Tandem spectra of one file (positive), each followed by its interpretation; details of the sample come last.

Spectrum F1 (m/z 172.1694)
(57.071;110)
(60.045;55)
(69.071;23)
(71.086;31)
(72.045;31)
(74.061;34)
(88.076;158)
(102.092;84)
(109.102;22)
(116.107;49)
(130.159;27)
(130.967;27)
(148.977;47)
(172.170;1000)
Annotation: Likely formula C10H21NO ([M+H]+, ion C10H22NO+). Retention time: 168 s.
Candidates for C10H21NO [M+H]+, with the chance of each: Decanamide, CCCCCCCCCC(N)=O 21% | something else 79%
Annotated peaks: 57.071 C4H9+ (C6H13NO lost) | 60.045 C2H6NO+ (C8H16 lost) | 69.071 C5H9+ (C5H13NO lost) | 71.086 C5H11+ (C5H11NO lost) | 72.045 C3H6NO+ (C7H16 lost) | 74.061 C3H8NO+ (C7H14 lost) | 88.076 C4H10NO+ (C6H12 lost) | 102.092 C5H12NO+ (C5H10 lost) | 109.102 C8H13+ (C2H9NO lost) | 116.107 C6H14NO+ (C4H8 lost) | 130.159 C8H20N+ (C2H2O lost) | 172.170 C10H22NO+ (precursor)

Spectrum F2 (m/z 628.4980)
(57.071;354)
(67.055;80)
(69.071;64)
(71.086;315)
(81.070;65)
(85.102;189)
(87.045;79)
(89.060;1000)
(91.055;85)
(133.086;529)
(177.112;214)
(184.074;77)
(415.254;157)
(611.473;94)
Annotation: Composition C32H70NO10+; not identified further. Class: Organooxygen compounds. Retention time: 194 s.
Annotated peaks: 57.071 C4H9+ | 67.055 C5H7+ | 69.071 C5H9+ | 71.086 C5H11+ | 81.070 C6H9+ | 85.102 C6H13+ | 87.045 C4H7O2+ | 89.060 C4H9O2+ | 91.055 C7H7+ | 133.086 C6H13O3+ | 177.112 C8H17O4+ | 415.254 C18H39O10+ | 611.473 C32H67O10+ (NH3 lost)

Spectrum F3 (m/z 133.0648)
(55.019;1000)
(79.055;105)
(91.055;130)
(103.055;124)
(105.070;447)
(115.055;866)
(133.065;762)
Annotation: Putatively cinnamaldehyde (C9H8O, [M+H]+): O=CC=Cc1ccccc1. Compound class: Phenylpropanoids and polyketides / Cinnamaldehydes. Retention time: 159 s.
Annotated peaks: 55.019 C3H3O+ (C6H6 lost) | 79.055 C6H7+ from *c1ccccc1 | 91.055 C7H7+ benzyl/tropylium | 103.055 C8H7+ (CH2O lost) | 105.070 C8H9+ (CO lost) | 115.055 C9H7+ (H2O lost) | 133.065 C9H9O+ (precursor)

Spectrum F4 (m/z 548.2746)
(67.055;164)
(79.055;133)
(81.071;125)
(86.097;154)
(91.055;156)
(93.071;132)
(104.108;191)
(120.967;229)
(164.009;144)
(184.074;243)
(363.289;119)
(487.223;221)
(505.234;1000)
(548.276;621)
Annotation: Composition C27H44NNaO7P+; not identified further. Class: Glycerophospholipids. Retention time: 174 s.
Annotated peaks: 67.055 C5H7+ | 79.055 C6H7+ | 81.071 C6H9+ | 86.097 C5H12N+ | 91.055 C7H7+ | 93.071 C7H9+ | 104.108 C5H14NO+ | 164.009 C2H8NNaO4P+ | 487.223 C25H37NaO6P+ (C2H7NO lost) | 505.234 C25H39NaO7P+ (C2H5N lost) | 548.276 C27H44NNaO7P+ (precursor)

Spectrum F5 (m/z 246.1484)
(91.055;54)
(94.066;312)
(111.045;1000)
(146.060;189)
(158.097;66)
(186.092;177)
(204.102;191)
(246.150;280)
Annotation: Likely formula C15H19NO2 ([M+H]+, ion C15H20NO2+). Retention time: 174 s.
Annotated peaks: 91.055 C7H7+ (C8H13NO2 lost) | 94.066 C6H8N+ (C9H12O2 lost) | 111.045 C6H7O2+ (C9H13N lost) | 146.060 C9H8NO+ (C6H12O lost) | 158.097 C11H12N+ (C4H8O2 lost) | 186.092 C12H12NO+ (C3H8O lost) | 204.102 C12H14NO2+ (C3H6 lost) | 246.150 C15H20NO2+ (precursor)

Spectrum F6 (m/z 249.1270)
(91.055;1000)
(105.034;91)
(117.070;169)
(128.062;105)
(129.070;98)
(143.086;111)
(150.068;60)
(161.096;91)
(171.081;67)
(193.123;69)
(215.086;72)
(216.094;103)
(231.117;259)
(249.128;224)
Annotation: Composition C18H17O+; not identified further. Retention time: 181 s.
Annotated peaks: 91.055 C7H7+ (C11H10O lost) | 105.034 C7H5O+ (C11H12 lost) | 117.070 C9H9+ (C9H8O lost) | 128.062 C10H8+• | 129.070 C10H9+ (C8H8O lost) | 143.086 C11H11+ (C7H6O lost) | 161.096 C11H13O+ (C7H4 lost) | 171.081 C12H11O+ (C6H6 lost) | 215.086 C17H11+ (CH6O lost) | 216.094 C17H12+• | 231.117 C18H15+ (H2O lost) | 249.128 C18H17O+ (precursor)

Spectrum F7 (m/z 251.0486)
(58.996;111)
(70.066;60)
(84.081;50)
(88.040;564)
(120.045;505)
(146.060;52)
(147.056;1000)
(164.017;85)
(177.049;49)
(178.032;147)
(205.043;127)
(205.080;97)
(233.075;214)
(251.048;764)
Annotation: Likely formula C11H10N2O3S ([M+H]+, ion C11H11N2O3S+). Retention time: 128 s.
Candidates for C11H10N2O3S [M+H]+, with the chance of each: O=C(O)C1CSC2(N1)C(=O)Nc1ccccc12 26% | O=C(O)C1CSC2Nc3ccccc3C(=O)N21 (in silico) 9% | something else 65%
Annotated peaks: 58.996 C2H3S+ (C9H8N2O3 lost) | 88.040 C3H6NO2+ (C8H5NOS lost) | 120.045 C7H6NO+ (C4H5NO2S lost) | 146.060 C9H8NO+ (C2H3NO2S lost) | 147.056 C8H7N2O+ (C3H4O2S lost) | 164.017 C8H6NOS+ (C3H5NO2 lost) | 177.049 C9H9N2S+ (C2H2O3 lost) | 178.032 C9H8NOS+ (C2H3NO2 lost) | 205.043 C10H9N2OS+ (CH2O2 lost) | 251.048 C11H11N2O3S+ (precursor)

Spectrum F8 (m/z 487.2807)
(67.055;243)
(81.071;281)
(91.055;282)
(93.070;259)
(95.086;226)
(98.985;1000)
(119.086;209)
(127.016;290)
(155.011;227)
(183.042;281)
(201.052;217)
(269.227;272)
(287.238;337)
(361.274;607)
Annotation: Likely formula C25H43O7P ([M+H]+, ion C25H44O7P+). Class: Glycerophospholipids. Retention time: 203 s.
Candidates for C25H43O7P [M+H]+, with the chance of each: CCCCCC=CCC=CCC=CCC=CCCCC(=O)OCC(O)COP(=O)(O)OCC (in silico) 17% | CCCCCC=CCC=CCC=CCC=CCCCC(=O)OC(CO)COP(=O)(O)OCC (in silico) 4% | something else 79%
Annotated peaks: 67.055 C5H7+ | 81.071 C6H9+ | 91.055 C7H7+ | 93.070 C7H9+ | 95.086 C7H11+ | 98.985 H4O4P+ | 119.086 C9H11+ | 127.016 C2H8O4P+ | 155.011 C3H8O5P+ | 183.042 C5H12O5P+ | 201.052 C5H14O6P+ | 269.227 C20H29+ | 287.238 C20H31O+ | 361.274 C23H37O3+ (C2H7O4P lost)

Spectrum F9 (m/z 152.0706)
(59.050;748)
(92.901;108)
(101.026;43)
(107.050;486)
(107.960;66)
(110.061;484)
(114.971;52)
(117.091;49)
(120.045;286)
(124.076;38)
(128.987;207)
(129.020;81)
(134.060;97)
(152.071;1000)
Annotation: Composition C8H10NO2+; not identified further. Retention time: 47 s.
Annotated peaks: 59.050 C3H7O+ (C5H3NO lost) | 107.050 C7H7O+ (CH3NO lost) | 110.061 C6H8NO+ (C2H2O lost) | 120.045 C7H6NO+ (CH4O lost) | 124.076 C7H10NO+ (CO lost) | 134.060 C8H8NO+ (H2O lost) | 152.071 C8H10NO2+ (precursor)

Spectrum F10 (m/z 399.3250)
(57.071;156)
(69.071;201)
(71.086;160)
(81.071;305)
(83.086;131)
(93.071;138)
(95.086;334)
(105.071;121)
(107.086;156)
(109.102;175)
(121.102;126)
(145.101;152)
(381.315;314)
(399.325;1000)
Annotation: Composition C27H43O2+; not identified further. Class: Steroids and steroid derivatives. Retention time: 11 s.
Candidates for C27H46O4 [M+H-2H2O]+, with the chance of each: CC(CCCC(C)(C)O)C1CCC2C3CC(=O)C4(O)CC(O)CCC4(C)C3CCC12C 6% | CC(CCCC(C)(C)O)C1CCC2C3CC(=O)C4C(O)C(O)CCC4(C)C3CCC12C 5% | something else 89%
Annotated peaks: 57.071 C4H9+ | 69.071 C5H9+ | 71.086 C5H11+ | 81.071 C6H9+ | 83.086 C6H11+ | 93.071 C7H9+ | 95.086 C7H11+ | 105.071 C8H9+ | 107.086 C8H11+ | 109.102 C8H13+ | 121.102 C9H13+ | 145.101 C11H13+ | 399.325 C27H43O2+ (precursor)

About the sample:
Sample origin: Mus musculus
MS platform: Q Exactive Plus
Study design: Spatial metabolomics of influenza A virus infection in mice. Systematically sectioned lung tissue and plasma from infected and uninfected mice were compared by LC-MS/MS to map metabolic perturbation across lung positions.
Sample: treatment: influenza A virus infection; method: C8 reverse phase, positive polarity, ddMS2, Q Exactive Plus; health: influenza; extract: methanol-water then dichloromethane-methanol; material: lung tissue; latitude and longitude as deposited: 35.19 N, 97.44 W
Study: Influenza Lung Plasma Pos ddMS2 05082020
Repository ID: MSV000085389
